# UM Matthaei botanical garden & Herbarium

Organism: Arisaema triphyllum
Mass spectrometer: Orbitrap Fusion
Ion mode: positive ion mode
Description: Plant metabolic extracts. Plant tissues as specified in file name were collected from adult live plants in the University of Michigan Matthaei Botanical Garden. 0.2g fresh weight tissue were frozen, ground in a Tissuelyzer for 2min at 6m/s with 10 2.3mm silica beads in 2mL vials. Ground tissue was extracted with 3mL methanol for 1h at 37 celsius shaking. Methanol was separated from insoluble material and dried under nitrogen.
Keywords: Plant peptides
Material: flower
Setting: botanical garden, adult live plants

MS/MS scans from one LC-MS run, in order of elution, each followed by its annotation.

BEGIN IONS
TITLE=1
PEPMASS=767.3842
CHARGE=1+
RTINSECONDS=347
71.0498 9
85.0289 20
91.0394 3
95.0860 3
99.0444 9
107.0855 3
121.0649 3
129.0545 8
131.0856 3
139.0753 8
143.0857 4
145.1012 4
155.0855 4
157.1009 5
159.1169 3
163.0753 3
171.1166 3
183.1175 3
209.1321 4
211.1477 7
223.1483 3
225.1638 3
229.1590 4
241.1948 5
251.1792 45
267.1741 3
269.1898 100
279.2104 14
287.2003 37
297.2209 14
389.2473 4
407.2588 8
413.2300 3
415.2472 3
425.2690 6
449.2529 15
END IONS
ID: The ion is C39H59O15+. Likely class: Steroids and steroid derivatives. Estimated probability 0.92.
Peak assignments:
  71.0498: C4H7O+
  85.0289: C4H5O2+
  99.0444: C5H7O2+
  139.0753: C8H11O2+
  157.1009: C12H13+
  209.1321: C16H17+
  211.1477: C16H19+
  241.1948: C18H25+
  279.2104: C21H27+
  297.2209: C21H29O+
  407.2588: C27H35O3+
  425.2690: C27H37O4+
  449.2529: C25H37O7+

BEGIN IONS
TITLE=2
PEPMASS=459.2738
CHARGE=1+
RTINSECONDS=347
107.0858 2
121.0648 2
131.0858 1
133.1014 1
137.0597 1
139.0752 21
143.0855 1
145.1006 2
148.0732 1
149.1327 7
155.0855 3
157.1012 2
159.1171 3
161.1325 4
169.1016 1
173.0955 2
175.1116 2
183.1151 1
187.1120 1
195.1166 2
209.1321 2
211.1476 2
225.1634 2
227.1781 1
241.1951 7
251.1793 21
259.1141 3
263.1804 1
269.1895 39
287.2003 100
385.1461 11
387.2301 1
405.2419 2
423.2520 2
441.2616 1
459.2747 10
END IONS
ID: The ion is C27H39O6+. Likely class: Steroids and steroid derivatives. Estimated probability 1.00.
Peak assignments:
  139.0752: C8H11O2+
  149.1327: C11H17+
  161.1325: C12H17+
  241.1951: C18H25+
  459.2747: C27H39O6+ (precursor)

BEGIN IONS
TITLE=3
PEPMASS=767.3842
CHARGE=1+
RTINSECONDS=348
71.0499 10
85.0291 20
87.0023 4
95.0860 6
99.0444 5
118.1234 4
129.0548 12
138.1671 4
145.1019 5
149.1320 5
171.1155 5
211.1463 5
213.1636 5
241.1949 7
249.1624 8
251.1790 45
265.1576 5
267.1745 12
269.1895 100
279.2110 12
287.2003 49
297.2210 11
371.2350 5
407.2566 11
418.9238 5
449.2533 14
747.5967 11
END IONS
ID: The ion is C39H59O15+. Likely class: Steroids and steroid derivatives. Estimated probability 0.92.
Peak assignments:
  71.0499: C4H7O+
  85.0291: C4H5O2+
  95.0860: C7H11+
  99.0444: C5H7O2+
  145.1019: C11H13+
  149.1320: C11H17+
  213.1636: C16H21+
  241.1949: C18H25+
  267.1745: C19H23O+
  279.2110: C21H27+
  297.2210: C21H29O+
  449.2533: C25H37O7+

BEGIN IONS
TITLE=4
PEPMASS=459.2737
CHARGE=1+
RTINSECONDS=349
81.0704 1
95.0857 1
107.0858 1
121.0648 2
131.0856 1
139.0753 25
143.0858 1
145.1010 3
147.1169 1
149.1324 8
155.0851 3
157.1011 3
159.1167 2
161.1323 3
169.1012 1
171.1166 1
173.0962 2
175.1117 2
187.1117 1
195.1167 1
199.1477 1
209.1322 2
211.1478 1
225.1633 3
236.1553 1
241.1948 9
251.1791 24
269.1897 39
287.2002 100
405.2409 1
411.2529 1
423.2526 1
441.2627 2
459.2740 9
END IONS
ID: The ion is C27H39O6+. Likely class: Steroids and steroid derivatives. Estimated probability 1.00.
Peak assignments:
  139.0753: C8H11O2+
  149.1324: C11H17+
  241.1948: C18H25+
  459.2740: C27H39O6+ (precursor)

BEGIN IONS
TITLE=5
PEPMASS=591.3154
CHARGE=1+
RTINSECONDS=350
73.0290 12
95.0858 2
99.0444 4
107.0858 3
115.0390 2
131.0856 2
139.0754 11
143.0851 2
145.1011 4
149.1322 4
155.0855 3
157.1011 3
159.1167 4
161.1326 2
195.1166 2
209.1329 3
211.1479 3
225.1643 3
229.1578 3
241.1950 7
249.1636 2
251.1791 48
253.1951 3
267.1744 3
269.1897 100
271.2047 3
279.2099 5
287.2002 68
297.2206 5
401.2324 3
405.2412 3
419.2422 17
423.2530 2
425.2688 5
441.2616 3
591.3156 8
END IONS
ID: The ion is C32H47O10+. Estimated probability 0.94.
Peak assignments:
  73.0290: C3H5O2+
  99.0444: C5H7O2+
  139.0754: C8H11O2+
  149.1322: C11H17+
  241.1950: C18H25+
  279.2099: C21H27+
  297.2206: C21H29O+
  419.2422: C24H35O6+
  425.2688: C27H37O4+
  591.3156: C32H47O10+ (precursor)

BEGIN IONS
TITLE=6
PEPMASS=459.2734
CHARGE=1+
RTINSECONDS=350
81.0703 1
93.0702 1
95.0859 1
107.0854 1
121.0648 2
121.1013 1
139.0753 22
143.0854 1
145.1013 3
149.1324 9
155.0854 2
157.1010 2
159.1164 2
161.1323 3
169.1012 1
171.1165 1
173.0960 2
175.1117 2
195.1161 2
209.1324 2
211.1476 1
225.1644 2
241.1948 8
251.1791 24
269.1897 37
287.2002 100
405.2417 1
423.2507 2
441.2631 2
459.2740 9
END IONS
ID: The ion is C27H39O6+. Estimated probability 1.00.
Peak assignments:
  139.0753: C8H11O2+
  149.1324: C11H17+
  241.1948: C18H25+
  459.2740: C27H39O6+ (precursor)

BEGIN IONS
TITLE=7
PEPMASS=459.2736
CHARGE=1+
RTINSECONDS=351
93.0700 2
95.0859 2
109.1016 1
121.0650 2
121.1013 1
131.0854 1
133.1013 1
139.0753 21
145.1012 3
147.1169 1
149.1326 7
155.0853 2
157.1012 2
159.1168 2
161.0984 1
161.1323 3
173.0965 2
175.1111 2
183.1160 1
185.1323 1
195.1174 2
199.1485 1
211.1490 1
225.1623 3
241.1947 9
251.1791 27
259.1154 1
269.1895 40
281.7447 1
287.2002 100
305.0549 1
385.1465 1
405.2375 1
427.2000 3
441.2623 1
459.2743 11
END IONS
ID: The ion is C27H39O6+. Likely class: Steroids and steroid derivatives. Estimated probability 1.00.
Peak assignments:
  139.0753: C8H11O2+
  149.1326: C11H17+
  241.1947: C18H25+
  459.2743: C27H39O6+ (precursor)

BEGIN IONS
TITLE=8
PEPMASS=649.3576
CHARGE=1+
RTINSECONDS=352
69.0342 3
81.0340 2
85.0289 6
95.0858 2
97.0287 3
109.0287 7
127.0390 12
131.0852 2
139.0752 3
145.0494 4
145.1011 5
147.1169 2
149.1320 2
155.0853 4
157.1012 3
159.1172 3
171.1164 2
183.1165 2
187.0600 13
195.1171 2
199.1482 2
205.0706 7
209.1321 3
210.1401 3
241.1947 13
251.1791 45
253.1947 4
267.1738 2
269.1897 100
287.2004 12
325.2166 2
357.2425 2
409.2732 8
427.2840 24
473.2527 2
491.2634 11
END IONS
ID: Likely formula C35H52O11 ([M+H]+, ion C35H53O11+). Estimated probability 0.94.
Peak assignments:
  85.0289: C4H5O2+
  109.0287: C6H5O2+
  145.1011: C11H13+
  155.0853: C12H11+
  187.0600: C8H11O5+
  205.0706: C8H13O6+
  241.1947: C18H25+
  253.1947: C19H25+
  409.2732: C27H37O3+
  427.2840: C27H39O4+
  491.2634: C27H39O8+

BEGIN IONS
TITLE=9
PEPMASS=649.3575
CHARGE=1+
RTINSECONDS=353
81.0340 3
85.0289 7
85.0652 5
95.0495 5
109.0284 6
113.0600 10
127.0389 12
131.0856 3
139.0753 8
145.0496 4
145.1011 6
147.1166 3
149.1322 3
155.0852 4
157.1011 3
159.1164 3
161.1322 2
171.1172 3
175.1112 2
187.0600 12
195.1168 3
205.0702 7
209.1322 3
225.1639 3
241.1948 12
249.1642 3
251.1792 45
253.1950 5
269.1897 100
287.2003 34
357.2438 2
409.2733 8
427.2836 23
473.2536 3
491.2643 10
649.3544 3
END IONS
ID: Likely formula C35H52O11 ([M+H]+, ion C35H53O11+). Likely class: Steroids and steroid derivatives. Estimated probability 0.94.
Peak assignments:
  85.0289: C4H5O2+
  85.0652: C5H9O+
  95.0495: C6H7O+
  109.0284: C6H5O2+
  113.0600: C6H9O2+
  139.0753: C8H11O2+
  145.1011: C11H13+
  155.0852: C12H11+
  187.0600: C8H11O5+
  205.0702: C8H13O6+
  241.1948: C18H25+
  253.1950: C19H25+
  409.2733: C27H37O3+
  427.2836: C27H39O4+
  491.2643: C27H39O8+
  649.3544: C35H53O11+ (precursor)

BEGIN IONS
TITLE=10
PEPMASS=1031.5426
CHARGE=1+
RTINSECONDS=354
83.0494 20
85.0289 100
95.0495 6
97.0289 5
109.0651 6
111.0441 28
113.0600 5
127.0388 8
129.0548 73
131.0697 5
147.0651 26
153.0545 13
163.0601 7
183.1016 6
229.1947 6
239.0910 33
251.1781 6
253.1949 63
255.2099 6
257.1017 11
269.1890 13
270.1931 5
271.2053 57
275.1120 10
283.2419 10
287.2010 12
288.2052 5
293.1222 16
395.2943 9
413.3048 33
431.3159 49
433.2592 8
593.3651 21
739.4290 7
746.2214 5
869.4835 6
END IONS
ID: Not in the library, but it fragments like Pennogenin rahamnosyl chacotrioside (CC1CCC2(OC1)OC1CC3C4CC=C5CC(OC6OC(CO)C(OC7OC(C)C(OC8OC(C)C(O)C(O)C8O)C(O)C7O)C(O)C6OC6OC(C)C(O)C(O)C6O)CCC5(C)C4CCC3(C)C1C2C) offset by +15.9949 = +O. Formula C51H82O21, [M+H]+. The formula is firmer than the structure.
Peak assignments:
  83.0494: C5H7O+
  85.0289: C4H5O2+
  95.0495: C6H7O+
  111.0441: C6H7O2+
  113.0600: C6H9O2+
  147.0651: C6H11O4+
  153.0545: C8H9O3+
  163.0601: C6H11O5+
  239.0910: C12H15O5+
  253.1949: C19H25+
  257.1017: C12H17O6+
  271.2053: C19H27O+
  275.1120: C12H19O7+
  293.1222: C12H21O8+
  413.3048: C27H41O3+
  431.3159: C27H43O4+

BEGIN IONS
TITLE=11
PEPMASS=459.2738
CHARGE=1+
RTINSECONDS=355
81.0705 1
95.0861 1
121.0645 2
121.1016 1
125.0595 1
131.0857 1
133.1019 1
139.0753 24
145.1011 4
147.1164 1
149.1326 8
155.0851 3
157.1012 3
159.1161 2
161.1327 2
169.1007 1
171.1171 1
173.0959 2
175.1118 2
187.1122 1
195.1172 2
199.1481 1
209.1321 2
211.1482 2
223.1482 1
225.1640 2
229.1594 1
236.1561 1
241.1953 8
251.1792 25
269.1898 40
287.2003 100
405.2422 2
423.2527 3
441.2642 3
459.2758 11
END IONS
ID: The ion is C27H39O6+. Likely class: Steroids and steroid derivatives. Estimated probability 1.00.
Peak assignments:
  139.0753: C8H11O2+
  149.1326: C11H17+
  241.1953: C18H25+
  459.2758: C27H39O6+ (precursor)

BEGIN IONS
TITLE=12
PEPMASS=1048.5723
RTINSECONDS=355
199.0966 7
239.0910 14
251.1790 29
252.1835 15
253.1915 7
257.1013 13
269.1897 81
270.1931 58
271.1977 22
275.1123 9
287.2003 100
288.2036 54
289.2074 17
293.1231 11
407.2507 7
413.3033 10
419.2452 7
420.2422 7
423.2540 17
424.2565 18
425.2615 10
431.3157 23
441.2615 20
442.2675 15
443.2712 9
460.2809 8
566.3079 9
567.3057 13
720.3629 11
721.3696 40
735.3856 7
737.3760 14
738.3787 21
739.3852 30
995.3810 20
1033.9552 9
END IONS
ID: Unknown.
